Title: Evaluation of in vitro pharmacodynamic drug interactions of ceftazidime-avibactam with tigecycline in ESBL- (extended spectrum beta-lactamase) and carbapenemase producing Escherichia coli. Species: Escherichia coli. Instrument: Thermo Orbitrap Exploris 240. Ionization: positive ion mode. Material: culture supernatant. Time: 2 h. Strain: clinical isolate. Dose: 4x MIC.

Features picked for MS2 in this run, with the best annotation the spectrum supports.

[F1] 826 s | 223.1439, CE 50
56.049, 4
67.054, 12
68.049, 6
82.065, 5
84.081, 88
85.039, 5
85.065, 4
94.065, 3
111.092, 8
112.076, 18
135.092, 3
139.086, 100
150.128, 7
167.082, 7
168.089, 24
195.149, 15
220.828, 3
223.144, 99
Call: Composition C12H19N2O2+; not identified further.
Fragment ions: 223.144 C12H19N2O2+ (precursor) | 195.149 C11H19N2O+ (loss of CO) | 168.089 C8H12N2O2+• | 167.082 C8H11N2O2+ (loss of C4H8) | 150.128 C10H16N+ (loss of C2H3NO2) | 139.086 C7H11N2O+ (loss of C5H8O) | 112.076 C6H10NO+ | 111.092 C6H11N2+ | 85.039 C3H5N2O+ | 84.081 C5H10N+ | 82.065 C5H8N+ | 68.049 C4H6N+ | 67.054 C5H7+

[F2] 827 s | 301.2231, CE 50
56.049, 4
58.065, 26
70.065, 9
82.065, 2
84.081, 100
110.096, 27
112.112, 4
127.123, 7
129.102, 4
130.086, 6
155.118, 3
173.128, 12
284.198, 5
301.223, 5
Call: Ion C14H29N4O3+, likely [M+H]+ of C14H28N4O3; structure open. Likely class: Carboxylic acids and derivatives.
Fragment ions: 301.223 C14H29N4O3+ (precursor) | 173.128 C8H17N2O2+ | 130.086 C6H12NO2+ | 127.123 C7H15N2+ | 110.096 C7H12N+ | 84.081 C5H10N+ | 70.065 C4H8N+ | 58.065 C3H8N+

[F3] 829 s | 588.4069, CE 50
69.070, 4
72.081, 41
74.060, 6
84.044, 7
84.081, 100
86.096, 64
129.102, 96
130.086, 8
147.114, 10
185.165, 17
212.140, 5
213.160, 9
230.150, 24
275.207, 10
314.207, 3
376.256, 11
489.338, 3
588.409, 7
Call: Ion C27H54N7O7+, likely [M+H]+ of C27H53N7O7; structure open.
Ranked candidates for C27H53N7O7 [M+H]+: CCC(C)C(NC(=O)C(N)C(C)C)C(=O)NC(C(=O)NC(CCCCN)C(=O)NC(CCCCN)C(=O)O)C(C)O (in silico) 0.15 | not listed 0.85
Fragment ions: 588.409 C27H54N7O7+ (precursor) | 376.256 C16H34N5O5+ | 275.207 C12H27N4O3+ | 230.150 C10H20N3O3+ | 213.160 C11H21N2O2+ | 212.140 C10H18N3O2+ | 185.165 C10H21N2O+ | 130.086 C6H12NO2+ | 129.102 C6H13N2O+ | 86.096 C5H12N+ | 84.081 C5H10N+ | 84.044 C4H6NO+ | 74.060 C3H8NO+ | 72.081 C4H10N+

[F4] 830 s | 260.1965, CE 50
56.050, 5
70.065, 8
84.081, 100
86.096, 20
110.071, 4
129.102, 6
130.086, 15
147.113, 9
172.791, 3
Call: Ion C12H26N3O3+, likely [M+H]+ of C12H25N3O3; structure open.
Fragment ions: 147.113 C6H15N2O2+ | 130.086 C6H12NO2+ | 129.102 C6H13N2O+ | 110.071 C5H8N3+ | 86.096 C5H12N+ | 84.081 C5H10N+ | 70.065 C4H8N+ | 56.050 C3H6N+

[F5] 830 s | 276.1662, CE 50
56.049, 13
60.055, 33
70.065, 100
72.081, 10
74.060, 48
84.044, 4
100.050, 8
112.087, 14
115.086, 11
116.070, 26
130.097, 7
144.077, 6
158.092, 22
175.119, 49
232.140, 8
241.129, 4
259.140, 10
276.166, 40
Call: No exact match. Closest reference: Valylarginine, CC(C)C(N)C(=O)NC(CCCN=C(N)N)C(=O)O ([M+H]+ 274.1874), shifted by +1.9793 (+O -CH2). Likely C10H21N5O4, observed as [M+H]+. Treat the relationship as a lead only.
Fragment ions: 276.166 C10H22N5O4+ (precursor) | 259.140 C10H19N4O4+ (loss of NH3) | 241.129 C10H17N4O3+ (loss of H2O + NH3) | 175.119 C6H15N4O2+ | 158.092 C6H12N3O2+ | 144.077 C5H10N3O2+ | 130.097 C5H12N3O+ | 116.070 C5H10NO2+ | 115.086 C5H11N2O+ | 112.087 C5H10N3+ | 74.060 C3H8NO+ | 72.081 C4H10N+ | 70.065 C4H8N+

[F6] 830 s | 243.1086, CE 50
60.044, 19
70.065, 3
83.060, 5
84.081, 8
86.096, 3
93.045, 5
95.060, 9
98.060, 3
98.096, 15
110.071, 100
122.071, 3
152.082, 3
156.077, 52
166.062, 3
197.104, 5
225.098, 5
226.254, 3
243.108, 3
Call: C9H14N4O4, [M+H]+: Ser-His or an isomer (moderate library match). NC(CO)C(=O)NC(Cc1cnc[nH]1)C(=O)O.
Fragment ions: 243.108 C9H15N4O4+ (precursor) | 225.098 C9H13N4O3+ (loss of H2O) | 197.104 C8H13N4O2+ (loss of CH2O2) | 156.077 C6H10N3O2+ (loss of C3H5NO2) | 152.082 C7H10N3O+ (loss of C2H5NO3) | 122.071 C6H8N3+ | 110.071 C5H8N3+ | 95.060 C5H7N2+ | 93.045 C5H5N2+ | 83.060 C4H7N2+ | 60.044 C2H6NO+

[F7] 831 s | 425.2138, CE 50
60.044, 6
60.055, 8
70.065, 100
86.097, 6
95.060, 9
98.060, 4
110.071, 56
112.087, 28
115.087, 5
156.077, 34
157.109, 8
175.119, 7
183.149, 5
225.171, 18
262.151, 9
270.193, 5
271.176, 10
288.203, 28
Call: Ion C18H29N6O6+, likely [M+H]+ of C18H28N6O6; structure open.
Fragment ions: 288.203 C12H26N5O3+ | 271.176 C12H23N4O3+ | 270.193 C12H24N5O2+ | 262.151 C9H20N5O4+ | 225.171 C11H21N4O+ | 183.149 C10H19N2O+ | 175.119 C6H15N4O2+ | 157.109 C6H13N4O+ | 156.077 C6H10N3O2+ | 115.087 C5H11N2O+ | 112.087 C5H10N3+ | 110.071 C5H8N3+ | 95.060 C5H7N2+ | 86.097 C5H12N+ | 70.065 C4H8N+ | 60.044 C2H6NO+

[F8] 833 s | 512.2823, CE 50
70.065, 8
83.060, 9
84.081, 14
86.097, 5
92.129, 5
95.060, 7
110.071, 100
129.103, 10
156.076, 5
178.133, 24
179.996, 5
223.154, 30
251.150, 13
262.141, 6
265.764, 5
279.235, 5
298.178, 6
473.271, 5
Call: Ion C22H38N7O7+, likely [M+H]+ of C22H37N7O7; structure open.
Ranked candidates for C22H37N7O7 [M+H]+: CCC(C)C(NC(=O)C(N)Cc1cnc[nH]1)C(=O)NC(CCCCN)C(=O)NC(CC(=O)O)C(=O)O (in silico) 0.06 | CC(C)CC(NC(=O)C(N)Cc1cnc[nH]1)C(=O)NC(CCCCN)C(=O)NC(CC(=O)O)C(=O)O (in silico) 0.04 | not listed 0.90
Fragment ions: 473.271 C20H37N6O7+ (loss of C2HN) | 262.141 C11H16N7O+ | 251.150 C12H19N4O2+ | 178.133 C10H16N3+ | 156.076 C6H10N3O2+ | 129.103 C6H13N2O+ | 110.071 C5H8N3+ | 95.060 C5H7N2+ | 86.097 C5H12N+ | 84.081 C5H10N+ | 83.060 C4H7N2+ | 70.065 C4H8N+

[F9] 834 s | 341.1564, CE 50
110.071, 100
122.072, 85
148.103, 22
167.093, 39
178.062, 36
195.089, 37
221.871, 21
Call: No confident match or formula.

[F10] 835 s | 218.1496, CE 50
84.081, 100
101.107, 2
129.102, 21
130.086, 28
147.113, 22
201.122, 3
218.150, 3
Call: Composition C9H20N3O3+; not identified further. Likely class: Carboxylic acids and derivatives.
Fragment ions: 218.150 C9H20N3O3+ (precursor) | 147.113 C6H15N2O2+ (loss of C3H5NO) | 130.086 C6H12NO2+ (loss of C3H8N2O) | 129.102 C6H13N2O+ (loss of C3H7NO2) | 84.081 C5H10N+

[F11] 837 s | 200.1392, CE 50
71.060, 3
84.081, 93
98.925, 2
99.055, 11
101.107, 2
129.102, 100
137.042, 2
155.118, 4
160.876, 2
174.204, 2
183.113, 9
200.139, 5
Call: Composition C9H18N3O2+; not identified further.
Fragment ions: 200.139 C9H18N3O2+ (precursor) | 183.113 C9H15N2O2+ (loss of NH3) | 155.118 C8H15N2O+ (loss of CH3NO) | 129.102 C6H13N2O+ (loss of C3H5NO) | 99.055 C4H7N2O+ | 84.081 C5H10N+

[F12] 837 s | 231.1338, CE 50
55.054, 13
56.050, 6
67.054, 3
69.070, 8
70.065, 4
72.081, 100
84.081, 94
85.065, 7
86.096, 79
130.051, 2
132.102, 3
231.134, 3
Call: Composition C10H19N2O4+; not identified further.
Fragment ions: 231.134 C10H19N2O4+ (precursor) | 86.096 C5H12N+ | 85.065 C5H9O+ | 84.081 C5H10N+ | 72.081 C4H10N+ | 70.065 C4H8N+ | 69.070 C5H9+ | 56.050 C3H6N+ | 55.054 C4H7+

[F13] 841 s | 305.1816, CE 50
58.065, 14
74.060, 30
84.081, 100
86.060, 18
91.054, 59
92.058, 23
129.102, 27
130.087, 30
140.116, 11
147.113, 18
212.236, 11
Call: Ion C12H25N4O5+, likely [M+H]+ of C12H24N4O5; structure open.
Ranked candidates for C12H24N4O5 [M+H]+: glycylthreonyllysine, CC(O)C(NC(=O)CN)C(=O)NC(CCCCN)C(=O)O 0.43 | threonylglycyllysine, CC(O)C(N)C(=O)NCC(=O)NC(CCCCN)C(=O)O 0.06 | not listed 0.51
Fragment ions: 147.113 C6H15N2O2+ | 130.087 C6H12NO2+ | 129.102 C6H13N2O+ | 91.054 C7H7+ | 86.060 C4H8NO+ | 84.081 C5H10N+ | 74.060 C3H8NO+ | 58.065 C3H8N+

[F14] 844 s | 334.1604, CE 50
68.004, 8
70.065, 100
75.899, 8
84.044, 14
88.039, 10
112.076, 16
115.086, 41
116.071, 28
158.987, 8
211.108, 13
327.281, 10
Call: Ion C13H24N3O7+, likely [M+H]+ of C13H23N3O7; structure open.
Fragment ions: 211.108 C10H15N2O3+ | 116.071 C5H10NO2+ | 115.086 C5H11N2O+ | 112.076 C6H10NO+ | 88.039 C3H6NO2+ | 84.044 C4H6NO+ | 70.065 C4H8N+

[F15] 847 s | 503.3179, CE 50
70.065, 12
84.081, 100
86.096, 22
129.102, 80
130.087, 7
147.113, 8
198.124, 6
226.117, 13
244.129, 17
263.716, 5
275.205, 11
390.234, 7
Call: Ion C22H43N6O7+, likely [M+H]+ of C22H42N6O7; structure open.
Ranked candidates for C22H42N6O7 [M+H]+: CCC(C)C(N)C(=O)NC(CC(=O)O)C(=O)NC(CCCCN)C(=O)NC(CCCCN)C(=O)O (in silico) 0.09 | CC(C)CC(N)C(=O)NC(CC(=O)O)C(=O)NC(CCCCN)C(=O)NC(CCCCN)C(=O)O (in silico) 0.03 | not listed 0.88
Fragment ions: 390.234 C16H32N5O6+ | 244.129 C10H18N3O4+ | 226.117 C8H14N6O2+• | 198.124 C9H16N3O2+ | 147.113 C6H15N2O2+ | 130.087 C6H12NO2+ | 129.102 C6H13N2O+ | 86.096 C5H12N+ | 84.081 C5H10N+ | 70.065 C4H8N+

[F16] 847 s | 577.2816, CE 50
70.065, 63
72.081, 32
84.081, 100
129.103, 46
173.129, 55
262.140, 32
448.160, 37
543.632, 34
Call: Ion C23H41N6O11+, likely [M+H]+ of C23H40N6O11; structure open. Likely class: Carboxylic acids and derivatives.
Ranked candidates for C23H40N6O11 [M+H]+: CC(C)C(NC(=O)C(N)C(C)O)C(=O)NC(CC(=O)O)C(=O)NC(CC(=O)O)C(=O)NC(CCCCN)C(=O)O (in silico) 0.16 | not listed 0.84
Fragment ions: 448.160 C20H24N4O8+• | 262.140 C10H20N3O5+ | 173.129 C8H17N2O2+ | 129.103 C6H13N2O+ | 84.081 C5H10N+ | 72.081 C4H10N+ | 70.065 C4H8N+

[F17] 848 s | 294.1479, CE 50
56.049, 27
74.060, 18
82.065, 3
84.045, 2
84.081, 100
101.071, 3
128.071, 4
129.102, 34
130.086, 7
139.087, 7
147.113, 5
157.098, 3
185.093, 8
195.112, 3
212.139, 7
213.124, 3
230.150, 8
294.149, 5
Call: Ion C11H24N3O4S+, likely [M+H]+ of C11H23N3O4S; structure open. Likely class: Carboxylic acids and derivatives.
Ranked candidates for C11H23N3O4S [M+H]+: 2-(2,6-diaminohexanoylamino)-4-methylsulfinylbutanoic acid, CS(=O)CCC(NC(=O)C(N)CCCCN)C(=O)O 0.25 | CS(=O)CCC(N)C(=O)NC(CCCCN)C(=O)O (in silico) 0.06 | not listed 0.69
Fragment ions: 294.149 C11H24N3O4S+ (precursor) | 230.150 C10H20N3O3+ (loss of CH4OS) | 212.139 C10H18N3O2+ (loss of CH6O2S) | 185.093 C8H13N2O3+ | 147.113 C6H15N2O2+ | 139.087 C7H11N2O+ | 130.086 C6H12NO2+ | 129.102 C6H13N2O+ | 84.081 C5H10N+ | 74.060 C3H8NO+ | 56.049 C3H6N+

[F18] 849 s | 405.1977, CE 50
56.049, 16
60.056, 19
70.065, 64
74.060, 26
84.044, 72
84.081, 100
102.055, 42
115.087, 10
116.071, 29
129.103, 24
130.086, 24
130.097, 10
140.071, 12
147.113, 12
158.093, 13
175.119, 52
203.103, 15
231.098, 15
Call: Ion C16H29N4O8+, likely [M+H]+ of C16H28N4O8; structure open.
Fragment ions: 231.098 C9H15N2O5+ | 203.103 C8H15N2O4+ | 175.119 C6H15N4O2+ | 158.093 C6H12N3O2+ | 147.113 C6H15N2O2+ | 140.071 C7H10NO2+ | 130.097 C5H12N3O+ | 130.086 C6H12NO2+ | 129.103 C6H13N2O+ | 116.071 C5H10NO2+ | 115.087 C5H11N2O+ | 102.055 C4H8NO2+ | 84.081 C5H10N+ | 84.044 C4H6NO+ | 74.060 C3H8NO+ | 70.065 C4H8N+ | 56.049 C3H6N+

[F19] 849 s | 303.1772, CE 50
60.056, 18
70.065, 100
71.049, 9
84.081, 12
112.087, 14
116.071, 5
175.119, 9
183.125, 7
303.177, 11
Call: Composition C11H23N6O4+; not identified further.
Fragment ions: 303.177 C11H23N6O4+ (precursor) | 183.125 C8H15N4O+ | 175.119 C6H15N4O2+ | 116.071 C5H10NO2+ | 112.087 C5H10N3+ | 84.081 C5H10N+ | 71.049 C4H7O+ | 70.065 C4H8N+

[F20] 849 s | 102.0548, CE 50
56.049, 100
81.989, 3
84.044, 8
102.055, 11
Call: Composition C4H8NO2+; not identified further. May be an in-source fragment.
Fragment ions: 102.055 C4H8NO2+ (precursor) | 84.044 C4H6NO+ (loss of H2O) | 56.049 C3H6N+ (loss of CH2O2)

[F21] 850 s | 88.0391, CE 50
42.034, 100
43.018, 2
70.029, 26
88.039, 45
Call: Composition C3H6NO2+; not identified further. May be an in-source fragment.
Fragment ions: 88.039 C3H6NO2+ (precursor) | 70.029 C3H4NO+ (loss of H2O) | 42.034 C2H4N+ (loss of CH2O2)

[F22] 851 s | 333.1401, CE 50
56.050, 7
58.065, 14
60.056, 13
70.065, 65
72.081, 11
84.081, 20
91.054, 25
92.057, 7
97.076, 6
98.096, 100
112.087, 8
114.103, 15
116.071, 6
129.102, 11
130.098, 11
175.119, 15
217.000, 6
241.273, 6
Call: Formula only (level 4): C12H20N4O7, [M+H]+.
Fragment ions: 175.119 C6H15N4O2+ | 130.098 C5H12N3O+ | 129.102 C6H13N2O+ | 116.071 C5H10NO2+ | 114.103 C5H12N3+ | 112.087 C5H10N3+ | 98.096 C6H12N+ | 97.076 C5H9N2+ | 91.054 C7H7+ | 84.081 C5H10N+ | 72.081 C4H10N+ | 70.065 C4H8N+ | 58.065 C3H8N+ | 56.050 C3H6N+

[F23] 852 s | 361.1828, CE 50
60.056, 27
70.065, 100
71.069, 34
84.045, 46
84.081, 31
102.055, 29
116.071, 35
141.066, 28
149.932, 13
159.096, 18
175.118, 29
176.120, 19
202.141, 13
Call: Ion C13H25N6O6+, likely [M+H]+ of C13H24N6O6; structure open.
Ranked candidates for C13H24N6O6 [M+H]+: GER, NCC(=O)NC(CCC(=O)O)C(=O)NC(CCCN=C(N)N)C(=O)O 0.19 | glutamylglycylarginine, NC(N)=NCCCC(NC(=O)CNC(=O)C(N)CCC(=O)O)C(=O)O 0.06 | not listed 0.75
Fragment ions: 175.118 C6H15N4O2+ | 141.066 C6H9N2O2+ | 116.071 C5H10NO2+ | 102.055 C4H8NO2+ | 84.081 C5H10N+ | 84.045 C4H6NO+ | 70.065 C4H8N+

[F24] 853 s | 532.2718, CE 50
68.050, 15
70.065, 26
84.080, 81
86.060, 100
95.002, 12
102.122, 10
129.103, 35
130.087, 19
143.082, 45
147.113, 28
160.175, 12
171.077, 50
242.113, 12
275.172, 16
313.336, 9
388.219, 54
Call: Ion C21H38N7O9+, likely [M+H]+ of C21H37N7O9; structure open.
Fragment ions: 388.219 C16H30N5O6+ | 242.113 C10H16N3O4+ | 171.077 C7H11N2O3+ | 147.113 C6H15N2O2+ | 143.082 C6H11N2O2+ | 130.087 C6H12NO2+ | 129.103 C6H13N2O+ | 86.060 C4H8NO+ | 84.080 C5H10N+ | 70.065 C4H8N+ | 68.050 C4H6N+

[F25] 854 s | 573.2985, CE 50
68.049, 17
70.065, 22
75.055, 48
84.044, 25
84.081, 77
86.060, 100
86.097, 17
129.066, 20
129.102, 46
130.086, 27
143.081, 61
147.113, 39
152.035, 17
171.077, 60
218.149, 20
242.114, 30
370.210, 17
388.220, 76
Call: Ion C23H41N8O9+, likely [M+H]+ of C23H40N8O9; structure open.
Ranked candidates for C23H40N8O9 [M+H]+: CC(NC(=O)CNC(=O)C1CC(O)CN1C(=O)C(CCC(N)=O)NC(=O)CN)C(=O)NC(CCCCN)C(=O)O (in silico) 0.19 | not listed 0.81
Fragment ions: 388.220 C18H32N2O7+• | 370.210 C18H30N2O6+• | 242.114 C10H16N3O4+ | 218.149 C9H20N3O3+ | 171.077 C7H11N2O3+ | 152.035 C7H6NO3+ | 147.113 C6H15N2O2+ | 143.081 C6H11N2O2+ | 130.086 C6H12NO2+ | 129.102 C6H13N2O+ | 129.066 C5H9N2O2+ | 86.097 C5H12N+ | 86.060 C4H8NO+ | 84.081 C5H10N+ | 84.044 C4H6NO+ | 75.055 C2H7N2O+ | 70.065 C4H8N+ | 68.049 C4H6N+

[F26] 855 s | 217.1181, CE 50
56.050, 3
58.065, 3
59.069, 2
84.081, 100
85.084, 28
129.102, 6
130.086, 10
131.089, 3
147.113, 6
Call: Ion C9H17N2O4+, likely [M+H]+ of C9H16N2O4; structure open.
Fragment ions: 147.113 C6H15N2O2+ (loss of C3H2O2) | 130.086 C6H12NO2+ (loss of C3H5NO2) | 129.102 C6H13N2O+ (loss of C3H4O3) | 84.081 C5H10N+

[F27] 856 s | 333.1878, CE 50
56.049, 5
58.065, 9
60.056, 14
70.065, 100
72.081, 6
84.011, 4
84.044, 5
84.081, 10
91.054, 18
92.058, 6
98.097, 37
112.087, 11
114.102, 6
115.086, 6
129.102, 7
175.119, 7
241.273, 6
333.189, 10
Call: Ion C12H25N6O5+, likely [M+H]+ of C12H24N6O5; structure open.
Ranked candidates for C12H24N6O5 [M+H]+: Arg-Thr-Gly, CC(O)C(NC(=O)C(N)CCCN=C(N)N)C(=O)NCC(=O)O 0.33 | not listed 0.67
Fragment ions: 333.189 C12H25N6O5+ (precursor) | 175.119 C6H15N4O2+ | 129.102 C6H13N2O+ | 115.086 C5H11N2O+ | 114.102 C5H12N3+ | 112.087 C5H10N3+ | 98.097 C6H12N+ | 91.054 C7H7+ | 84.081 C5H10N+ | 84.044 C4H6NO+ | 72.081 C4H10N+ | 70.065 C4H8N+ | 58.065 C3H8N+ | 56.049 C3H6N+

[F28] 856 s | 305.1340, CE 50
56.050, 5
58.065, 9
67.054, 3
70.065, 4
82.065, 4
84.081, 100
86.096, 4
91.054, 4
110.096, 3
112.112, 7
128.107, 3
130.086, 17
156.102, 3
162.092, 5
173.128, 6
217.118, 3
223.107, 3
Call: Ion C12H21N2O7+, likely [M+H]+ of C12H20N2O7; structure open.
Ranked candidates for C12H20N2O7 [M+H]+: CC(=O)NC(CCCCNC(CC(=O)O)C(=O)O)C(=O)O 0.24 | not listed 0.76
Fragment ions: 173.128 C8H17N2O2+ | 162.092 C10H12NO+ | 130.086 C6H12NO2+ | 112.112 C7H14N+ | 84.081 C5H10N+ | 58.065 C3H8N+ | 56.050 C3H6N+

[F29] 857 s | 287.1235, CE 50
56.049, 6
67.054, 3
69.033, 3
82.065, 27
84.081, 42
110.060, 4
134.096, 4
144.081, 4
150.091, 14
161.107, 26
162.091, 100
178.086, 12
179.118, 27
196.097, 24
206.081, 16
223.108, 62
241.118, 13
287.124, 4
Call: Composition C12H19N2O6+; not identified further. Likely class: Carboxylic acids and derivatives.
Ranked candidates for C12H18N2O6 [M+H]+: NC(CCCCn1c(CO)cc(O)c1C(=O)O)C(=O)O (in silico) 0.11 | not listed 0.89
Fragment ions: 287.124 C12H19N2O6+ (precursor) | 241.118 C11H17N2O4+ (loss of CH2O2) | 223.108 C11H15N2O3+ (loss of CH2O2 + H2O) | 206.081 C11H12NO3+ (loss of CH7NO3) | 196.097 C10H14NO3+ (loss of C2H5NO3) | 179.118 C10H15N2O+ | 178.086 C10H12NO2+ | 162.091 C10H12NO+ | 161.107 C10H13N2+ | 150.091 C9H12NO+ | 144.081 C10H10N+ | 134.096 C9H12N+ | 84.081 C5H10N+ | 82.065 C5H8N+ | 56.049 C3H6N+
